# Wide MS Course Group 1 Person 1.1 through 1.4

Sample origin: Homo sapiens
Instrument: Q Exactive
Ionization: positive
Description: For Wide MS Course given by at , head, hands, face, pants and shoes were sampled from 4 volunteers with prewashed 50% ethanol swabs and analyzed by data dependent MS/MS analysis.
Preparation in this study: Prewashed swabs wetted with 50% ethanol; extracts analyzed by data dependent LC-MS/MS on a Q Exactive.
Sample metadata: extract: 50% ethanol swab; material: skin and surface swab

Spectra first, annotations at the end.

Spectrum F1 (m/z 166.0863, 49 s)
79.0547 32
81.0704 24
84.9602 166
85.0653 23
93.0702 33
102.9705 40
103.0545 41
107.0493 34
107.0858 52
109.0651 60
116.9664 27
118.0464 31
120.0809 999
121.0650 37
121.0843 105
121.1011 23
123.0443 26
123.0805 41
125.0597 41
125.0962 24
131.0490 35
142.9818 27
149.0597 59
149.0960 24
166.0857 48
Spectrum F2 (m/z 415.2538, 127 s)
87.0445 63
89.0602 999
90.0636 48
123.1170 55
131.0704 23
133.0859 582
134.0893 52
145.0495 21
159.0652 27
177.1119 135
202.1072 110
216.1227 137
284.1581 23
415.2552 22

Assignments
F1 (166.0863): Tentative: Phenylalanine (C9H11NO2, [M+H]+), c1cccc(CC(N)C(=O)O)c1, or a close isomer. Belongs to Organic acids and derivatives > Carboxylic acids and derivatives.
Assigned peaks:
- 166.0857: precursor
- 149.0597: C9H9O2+ loss of NH3
- 131.0490: C9H7O+ loss of H2O + NH3
- 120.0809: C8H10N+ loss of CH2O2
- 107.0493: C7H7O+ loss of C2H5NO
- 103.0545: C8H7+ loss of CH5NO2
- 93.0702: C7H9+ loss of C2H3NO2
- 79.0547: C6H7+ loss of C3H5NO2
F2 (415.2538): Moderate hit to Nonaethylene glycol, O(CCOCCO)CCOCCOCCOCCOCCOCCOCCO; C18H38O10 as [M+H]+. The formula is firmer than the structure. Belongs to Organic oxygen compounds > Organooxygen compounds.
Assigned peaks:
- 415.2552: precursor
- 177.1119: C8H17O4+
- 133.0859: C6H13O3+
- 131.0704: C6H11O3+
- 89.0602: C4H9O2+
- 87.0445: C4H7O2+
